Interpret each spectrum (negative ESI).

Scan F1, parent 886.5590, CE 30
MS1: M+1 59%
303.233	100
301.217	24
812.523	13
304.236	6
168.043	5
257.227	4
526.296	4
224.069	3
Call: [M+CH3COO]- of PC 20:4_20:5, C48H78NO8P (rule-based lipid annotation). RT = 430 s.
Peaks: 168.043: C4H11NO4P- | 257.227: C19H29- | 301.217: C20H29O2- | 303.233: C20H31O2- | 812.523: C47H75NO8P- (loss of C3H6O2)

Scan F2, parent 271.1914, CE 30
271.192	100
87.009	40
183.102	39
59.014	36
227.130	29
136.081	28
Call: Ion formula C15H27O4-; adduct and structure open. (p = 0.97). RT = 427 s.
Peaks: 59.014: C2H3O2- | 87.009: C3H3O3- | 183.102: C10H15O3- (loss of C5H12O) | 271.192: precursor

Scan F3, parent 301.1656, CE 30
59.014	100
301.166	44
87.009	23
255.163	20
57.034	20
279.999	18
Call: Ion formula C15H25O6-; adduct and structure open. (p = 0.98). RT = 430 s.
Peaks: 57.034: C3H5O- | 59.014: C2H3O2- | 87.009: C3H3O3- | 301.166: precursor

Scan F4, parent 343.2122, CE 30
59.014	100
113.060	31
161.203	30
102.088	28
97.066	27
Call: Ion formula C18H31O6-; adduct and structure open. (p = 0.97). RT = 429 s.
Peaks: 59.014: C2H3O2- | 97.066: C6H9O- | 113.060: C6H9O2-

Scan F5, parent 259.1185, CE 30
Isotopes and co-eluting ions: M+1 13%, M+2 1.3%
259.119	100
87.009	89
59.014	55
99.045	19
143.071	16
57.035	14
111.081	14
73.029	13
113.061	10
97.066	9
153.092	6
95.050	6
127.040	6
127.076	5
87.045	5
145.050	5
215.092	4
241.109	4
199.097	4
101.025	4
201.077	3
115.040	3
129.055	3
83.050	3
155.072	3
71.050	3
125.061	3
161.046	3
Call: Ion formula C12H19O6-; adduct and structure open. (p = 1.00). RT = 428 s.
Peaks: 57.035: C3H5O- | 59.014: C2H3O2- | 73.029: C3H5O2- | 87.009: C3H3O3- | 87.045: C4H7O2- | 95.050: C6H7O- | 97.066: C6H9O- | 99.045: C5H7O2- | 111.081: C7H11O- | 113.061: C6H9O2- | 127.040: C6H7O3- | 127.076: C7H11O2- | 143.071: C7H11O3- | 145.050: C6H9O4- | 153.092: C9H13O2- | 199.097: C10H15O4- (loss of C2H4O2) | 215.092: C10H15O5- (loss of C2H4O) | 259.119: precursor

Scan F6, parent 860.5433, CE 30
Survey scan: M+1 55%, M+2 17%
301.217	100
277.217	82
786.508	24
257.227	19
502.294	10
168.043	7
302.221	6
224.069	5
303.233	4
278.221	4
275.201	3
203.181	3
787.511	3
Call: Level 3: PC 18:3_20:5 | C46H76NO8P | [M+CH3COO]-. RT = 430 s.
Peaks: 168.043: C4H11NO4P- | 224.069: C7H15NO5P- | 257.227: C19H29- | 277.217: C18H29O2- | 301.217: C20H29O2- | 502.294: C25H45NO7P- | 786.508: C45H73NO8P- (loss of C3H6O2)

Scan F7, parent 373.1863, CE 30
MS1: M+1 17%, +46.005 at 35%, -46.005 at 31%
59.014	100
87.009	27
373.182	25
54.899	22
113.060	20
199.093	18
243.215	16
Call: Ion formula C18H29O8-; adduct and structure open. (p = 0.98). RT = 430 s.
Peaks: 59.014: C2H3O2- | 87.009: C3H3O3- | 113.060: C6H9O2-

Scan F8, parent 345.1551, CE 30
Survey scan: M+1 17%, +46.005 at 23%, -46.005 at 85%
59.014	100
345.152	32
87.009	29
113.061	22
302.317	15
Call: Ion formula C16H25O8-; adduct and structure open. (p = 0.97). RT = 428 s.
Peaks: 59.014: C2H3O2- | 87.009: C3H3O3- | 113.061: C6H9O2- | 345.152: precursor

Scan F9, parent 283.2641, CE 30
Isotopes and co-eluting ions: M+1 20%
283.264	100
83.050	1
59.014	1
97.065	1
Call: Ion formula C18H35O2-; adduct and structure open. May be an in-source fragment. (p = 0.99). RT = 430 s.
Peaks: 59.014: C2H3O2- | 83.050: C5H7O- | 97.065: C6H9O- | 283.264: precursor

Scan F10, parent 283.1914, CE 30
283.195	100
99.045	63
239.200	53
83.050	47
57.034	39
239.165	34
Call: Ion formula C16H27O4-; adduct and structure open. (p = 0.94). RT = 427 s.
Peaks: 57.034: C3H5O- | 83.050: C5H7O- | 99.045: C5H7O2- | 239.165: C14H23O3- (loss of C2H4O)

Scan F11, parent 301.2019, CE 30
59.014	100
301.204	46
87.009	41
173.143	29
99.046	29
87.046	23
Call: Ion formula C16H29O5-; adduct and structure open. (p = 0.94). RT = 427 s.
Peaks: 59.014: C2H3O2- | 87.009: C3H3O3- | 87.046: C4H7O2- | 99.046: C5H7O2- | 301.204: precursor

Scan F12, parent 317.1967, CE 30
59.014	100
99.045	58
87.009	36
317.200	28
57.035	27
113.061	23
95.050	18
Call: Ion formula C16H29O6-; adduct and structure open. (p = 0.98). RT = 429 s.
Peaks: 57.035: C3H5O- | 59.014: C2H3O2- | 87.009: C3H3O3- | 95.050: C6H7O- | 99.045: C5H7O2- | 113.061: C6H9O2- | 317.200: precursor

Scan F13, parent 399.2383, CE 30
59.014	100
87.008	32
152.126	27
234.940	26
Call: Ion formula C21H35O7-; adduct and structure open. (p = 0.92). RT = 430 s.
Peaks: 59.014: C2H3O2- | 87.008: C3H3O3-

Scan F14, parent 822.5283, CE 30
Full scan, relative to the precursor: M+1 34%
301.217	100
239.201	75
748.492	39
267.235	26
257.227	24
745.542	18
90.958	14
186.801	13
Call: PC 15:1_20:5, C43H74NO8P, [M+CH3COO]-; phosphatidylcholine by its class-specific fragments. RT = 431 s.
Peaks: 239.201: C15H27O2- | 257.227: C19H29- | 301.217: C20H29O2- | 748.492: C42H71NO8P- (loss of C3H6O2)

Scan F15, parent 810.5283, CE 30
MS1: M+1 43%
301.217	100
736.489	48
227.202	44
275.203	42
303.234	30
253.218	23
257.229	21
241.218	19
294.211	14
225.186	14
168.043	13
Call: Level 3: PC 34:5 | C42H74NO8P | [M+CH3COO]-. Only the total of carbons and double bonds is known. RT = 430 s.
Peaks: 168.043: C4H11NO4P- | 225.186: C14H25O2- | 227.202: C14H27O2- | 241.218: C15H29O2- | 253.218: C16H29O2- | 301.217: C20H29O2-

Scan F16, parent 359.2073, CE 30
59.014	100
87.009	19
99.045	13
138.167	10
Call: Ion formula C18H31O7-; adduct and structure open. (p = 0.96). RT = 427 s.
Peaks: 59.014: C2H3O2- | 87.009: C3H3O3- | 99.045: C5H7O2-

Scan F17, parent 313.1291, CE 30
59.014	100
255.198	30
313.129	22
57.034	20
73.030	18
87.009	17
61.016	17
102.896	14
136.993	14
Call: Ion formula C15H21O7-; adduct and structure open. This ion alone may not settle the call. (p = 0.91). RT = 427 s.
Peaks: 57.034: C3H5O- | 59.014: C2H3O2- | 73.030: C3H5O2- | 87.009: C3H3O3- | 313.129: precursor

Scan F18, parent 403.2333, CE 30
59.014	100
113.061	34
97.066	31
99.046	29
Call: Ion formula C20H35O8-; adduct and structure open. (p = 0.98). RT = 430 s.
Peaks: 59.014: C2H3O2- | 97.066: C6H9O- | 99.046: C5H7O2- | 113.061: C6H9O2-

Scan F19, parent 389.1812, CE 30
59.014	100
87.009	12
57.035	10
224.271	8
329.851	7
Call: Ion formula C18H29O9-; adduct and structure open. (p = 0.99). RT = 430 s.
Peaks: 57.035: C3H5O- | 59.014: C2H3O2- | 87.009: C3H3O3-

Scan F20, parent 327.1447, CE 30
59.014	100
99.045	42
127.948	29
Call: Ion formula C16H23O7-; adduct and structure open. (p = 0.91). RT = 429 s.
Peaks: 59.014: C2H3O2- | 99.045: C5H7O2-

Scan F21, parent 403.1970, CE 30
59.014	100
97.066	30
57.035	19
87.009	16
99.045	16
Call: Ion formula C19H31O9-; adduct and structure open. (p = 1.00). RT = 427 s.
Peaks: 57.035: C3H5O- | 59.014: C2H3O2- | 87.009: C3H3O3- | 97.066: C6H9O- | 99.045: C5H7O2-

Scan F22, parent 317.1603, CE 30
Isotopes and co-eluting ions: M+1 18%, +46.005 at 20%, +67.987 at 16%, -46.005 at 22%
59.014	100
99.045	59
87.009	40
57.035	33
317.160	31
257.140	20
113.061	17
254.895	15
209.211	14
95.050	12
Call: Ion formula C15H25O7-; adduct and structure open. (p = 0.92). RT = 431 s.
Peaks: 57.035: C3H5O- | 59.014: C2H3O2- | 87.009: C3H3O3- | 95.050: C6H7O- | 99.045: C5H7O2- | 113.061: C6H9O2- | 257.140: C13H21O5- (loss of C2H4O2) | 317.160: precursor

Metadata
Instrument: Thermo Orbitrap ID-X Tribrid
Preparation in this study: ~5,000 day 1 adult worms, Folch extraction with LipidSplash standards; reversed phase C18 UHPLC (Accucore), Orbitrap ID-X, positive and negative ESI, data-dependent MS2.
Method: negative mode lipidomics, C18
Run type: pooled QC
Run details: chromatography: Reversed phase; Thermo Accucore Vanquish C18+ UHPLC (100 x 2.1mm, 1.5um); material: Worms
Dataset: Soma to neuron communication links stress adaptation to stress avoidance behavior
